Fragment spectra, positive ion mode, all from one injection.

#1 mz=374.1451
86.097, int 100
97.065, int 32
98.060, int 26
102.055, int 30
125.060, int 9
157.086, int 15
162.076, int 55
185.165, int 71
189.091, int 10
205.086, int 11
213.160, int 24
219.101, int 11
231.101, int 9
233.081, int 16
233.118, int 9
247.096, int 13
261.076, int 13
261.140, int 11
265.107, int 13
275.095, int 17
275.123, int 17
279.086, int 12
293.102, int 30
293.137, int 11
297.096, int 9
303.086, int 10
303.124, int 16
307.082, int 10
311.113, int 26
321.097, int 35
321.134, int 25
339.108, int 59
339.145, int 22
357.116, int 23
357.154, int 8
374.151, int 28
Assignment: Composition C16H24NO9+; not identified further. Retention time: 3.9 min.
Assigned peaks: 97.065 C6H9O+ | 125.060 C7H9O2+ | 157.086 C8H13O3+ | 162.076 C6H12NO4+ | 189.091 C12H13O2+ | 205.086 C12H13O3+ | 231.101 C14H15O3+ | 233.081 C13H13O4+ | 233.118 C14H17O3+ | 261.076 C14H13O5+ | 265.107 C14H17O5+ | 279.086 C14H15O6+ (loss of C2H9NO3) | 293.102 C15H17O6+ (loss of CH7NO3) | 297.096 C14H17O7+ (loss of C2H7NO2) | 303.086 C16H15O6+ (loss of H9NO3) | 307.082 C15H15O7+ (loss of CH9NO2) | 311.113 C15H19O7+ (loss of CH5NO2) | 321.097 C16H17O7+ (loss of 2 H2O + NH3) | 339.108 C16H19O8+ (loss of H2O + NH3)

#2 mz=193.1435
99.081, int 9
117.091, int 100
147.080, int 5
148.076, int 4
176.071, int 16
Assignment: C9H21O4+; most likely C9H20O4 as [M+H]+. No structure assigned. Retention time: 3.9 min.
Assigned peaks: 99.081 C6H11O+ (loss of C3H10O3) | 117.091 C6H13O2+ (loss of C3H8O2)

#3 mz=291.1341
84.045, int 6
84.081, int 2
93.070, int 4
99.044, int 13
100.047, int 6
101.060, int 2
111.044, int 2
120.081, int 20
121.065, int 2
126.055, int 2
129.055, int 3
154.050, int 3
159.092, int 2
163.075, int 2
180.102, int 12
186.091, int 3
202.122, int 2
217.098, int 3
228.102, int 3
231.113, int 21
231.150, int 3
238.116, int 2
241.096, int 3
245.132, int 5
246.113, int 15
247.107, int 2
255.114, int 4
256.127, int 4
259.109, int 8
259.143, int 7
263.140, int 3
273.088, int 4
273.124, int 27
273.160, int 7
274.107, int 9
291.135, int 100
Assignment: Composition C15H19N2O4+; not identified further. Retention time: 3.9 min.
Assigned peaks: 84.045 C4H6NO+ | 84.081 C5H10N+ | 93.070 C7H9+ | 99.044 C5H7O2+ | 101.060 C5H9O2+ | 111.044 C6H7O2+ | 120.081 C8H10N+ | 121.065 C8H9O+ | 126.055 C6H8NO2+ | 129.055 C6H9O3+ | 154.050 C7H8NO3+ | 159.092 C10H11N2+ | 163.075 C10H11O2+ | 180.102 C10H14NO2+ | 186.091 C12H12NO+ | 202.122 C13H16NO+ (loss of C2H3NO3) | 217.098 C12H13N2O2+ (loss of C3H6O2) | 228.102 C14H14NO2+ (loss of CH5NO2) | 231.113 C13H15N2O2+ (loss of C2H4O2) | 246.113 C14H16NO3+ (loss of CH3NO) | 247.107 C13H15N2O3+ (loss of C2H4O) | 259.109 C14H15N2O3+ (loss of CH4O) | 273.124 C15H17N2O3+ (loss of H2O) | 274.107 C15H16NO4+ (loss of NH3) | 291.135 precursor

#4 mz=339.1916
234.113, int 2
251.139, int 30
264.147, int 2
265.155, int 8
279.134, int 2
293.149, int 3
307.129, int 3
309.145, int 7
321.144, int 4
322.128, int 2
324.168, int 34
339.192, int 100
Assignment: Best ion formula, uncertain: C17H27N2O5+. Retention time: 4.0 min.
Assigned peaks: 234.113 C13H16NO3+ | 251.139 C13H19N2O3+ (loss of C4H8O2) | 265.155 C14H21N2O3+ (loss of C3H6O2) | 279.134 C14H19N2O4+ (loss of C3H8O) | 293.149 C15H21N2O4+ (loss of C2H6O) | 309.145 C15H21N2O5+ (loss of C2H6) | 324.168 C16H24N2O5+• | 339.192 precursor

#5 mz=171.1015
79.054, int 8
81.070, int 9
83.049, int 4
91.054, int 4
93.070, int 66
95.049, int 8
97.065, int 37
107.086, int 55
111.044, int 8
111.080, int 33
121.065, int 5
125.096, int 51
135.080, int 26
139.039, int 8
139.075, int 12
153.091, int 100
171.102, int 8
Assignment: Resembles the [M+H]+ spectrum of Terrein (CC=CC1=CC(=O)C(O)C1O, m/z 155.0703); the precursor differs by +CH4. Likely C9H14O3, observed as [M+H]+. The link is tentative. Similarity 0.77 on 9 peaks. Retention time: 4.0 min.
Assigned peaks: 79.054 C6H7+ (loss of C3H8O3) | 81.070 C6H9+ (loss of C3H6O3) | 91.054 C7H7+ (loss of C2H8O3) | 93.070 C7H9+ (loss of C2H6O3) | 95.049 C6H7O+ (loss of C3H8O2) | 107.086 C8H11+ (loss of CH2O2 + H2O) | 111.044 C6H7O2+ (loss of C3H8O) | 111.080 C7H11O+ (loss of C2H4O2) | 125.096 C8H13O+ (loss of CH2O2) | 135.080 C9H11O+ (loss of 2 H2O) | 153.091 C9H13O2+ (loss of H2O) | 171.102 precursor

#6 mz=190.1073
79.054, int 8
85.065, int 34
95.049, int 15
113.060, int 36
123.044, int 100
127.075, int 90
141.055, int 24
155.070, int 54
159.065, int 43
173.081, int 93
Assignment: C8H16NO4+; most likely C8H12O4 as [M+NH4]+. No structure assigned. Retention time: 4.0 min.
Assigned peaks: 79.054 C6H7+ | 85.065 C5H9O+ | 95.049 C6H7O+ (loss of C2H9NO3) | 113.060 C6H9O2+ (loss of C2H7NO2) | 123.044 C7H7O2+ (loss of CH9NO2) | 127.075 C7H11O2+ (loss of CH5NO2) | 141.055 C7H9O3+ (loss of CH7NO) | 155.070 C8H11O3+ (loss of H2O + NH3) | 159.065 C7H11O4+ (loss of CH5N) | 173.081 C8H13O4+ (loss of NH3)
Possible structures for C8H12O4 [M+NH4]+ (probability): methyl 5,5-dimethyl-2-oxooxolane-3-carboxylate, COC(=O)C1CC(C)(C)OC1=O: 0.13 | methyl (2R,3R)-2,3-dimethyl-5-oxooxolane-2-carboxylate, COC(=O)C1(C)OC(=O)CC1C: 0.03 | not listed: 0.84

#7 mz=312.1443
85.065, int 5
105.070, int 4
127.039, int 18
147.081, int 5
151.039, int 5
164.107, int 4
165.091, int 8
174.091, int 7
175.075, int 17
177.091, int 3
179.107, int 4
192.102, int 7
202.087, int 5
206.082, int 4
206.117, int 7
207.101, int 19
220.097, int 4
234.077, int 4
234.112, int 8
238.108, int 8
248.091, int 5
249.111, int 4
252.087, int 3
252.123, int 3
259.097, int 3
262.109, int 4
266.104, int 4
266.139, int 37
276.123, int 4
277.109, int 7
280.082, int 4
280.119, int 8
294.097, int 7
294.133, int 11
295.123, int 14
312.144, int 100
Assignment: C15H22NO6+; most likely C15H21NO6 as [M+H]+. No structure assigned. Retention time: 4.0 min.
Assigned peaks: 85.065 C5H9O+ | 105.070 C8H9+ | 127.039 C6H7O3+ | 147.081 C10H11O+ | 151.039 C8H7O3+ | 164.107 C10H14NO+ | 165.091 C10H13O2+ | 174.091 C11H12NO+ | 175.075 C11H11O2+ | 177.091 C11H13O2+ | 179.107 C11H15O2+ | 192.102 C11H14NO2+ | 202.087 C12H12NO2+ | 206.082 C11H12NO3+ | 206.117 C12H16NO2+ | 207.101 C12H15O3+ | 220.097 C12H14NO3+ (loss of C3H8O3) | 234.077 C12H12NO4+ (loss of C3H10O2) | 234.112 C13H16NO3+ (loss of C2H6O3) | 238.108 C12H16NO4+ (loss of C3H6O2) | 248.091 C13H14NO4+ (loss of C2H8O2) | 252.087 C12H14NO5+ (loss of C3H8O) | 252.123 C13H18NO4+ (loss of C2H4O2) | 259.097 C15H15O4+ (loss of 2 H2O + NH3) | 266.139 C14H20NO4+ (loss of CH2O2) | 276.123 C15H18NO4+ (loss of 2 H2O) | 280.119 C14H18NO5+ (loss of CH4O) | 294.133 C15H20NO5+ (loss of H2O) | 312.144 precursor
Possible structures for C15H21NO6 [M+H]+ (probability): Domoic acid, CC(=CC=CC(C)C(=O)O)C1CNC(C(=O)O)C1CC(=O)O: 0.17 | not listed: 0.83

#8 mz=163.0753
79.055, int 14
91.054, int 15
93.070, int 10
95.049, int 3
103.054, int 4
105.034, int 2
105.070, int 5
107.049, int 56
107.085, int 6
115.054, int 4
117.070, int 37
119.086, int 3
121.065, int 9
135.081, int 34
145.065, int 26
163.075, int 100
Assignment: Composition C10H11O2+; not identified further. Retention time: 4.0 min.
Assigned peaks: 79.055 C6H7+ (loss of C4H4O2) | 91.054 C7H7+ (loss of C3H4O2) | 93.070 C7H9+ (loss of C3H2O2) | 95.049 C6H7O+ (loss of C4H4O) | 103.054 C8H7+ (loss of C2H4O2) | 105.034 C7H5O+ (loss of C3H6O) | 105.070 C8H9+ (loss of C2H2O2) | 107.049 C7H7O+ (loss of C3H4O) | 107.085 C8H11+ (loss of C2O2) | 115.054 C9H7+ (loss of CH4O2) | 117.070 C9H9+ (loss of CH2O2) | 119.086 C9H11+ (loss of CO2) | 121.065 C8H9O+ (loss of C2H2O) | 135.081 C9H11O+ (loss of CO) | 145.065 C10H9O+ (loss of H2O) | 163.075 precursor

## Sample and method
Source given for the study: environmental samples
Study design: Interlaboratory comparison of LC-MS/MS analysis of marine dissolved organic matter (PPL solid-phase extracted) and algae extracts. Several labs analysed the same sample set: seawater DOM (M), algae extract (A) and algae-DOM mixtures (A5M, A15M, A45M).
Method: laboratory 1
Material: algae extract 15% in marine DOM
Extract: PPL solid-phase extraction
Title: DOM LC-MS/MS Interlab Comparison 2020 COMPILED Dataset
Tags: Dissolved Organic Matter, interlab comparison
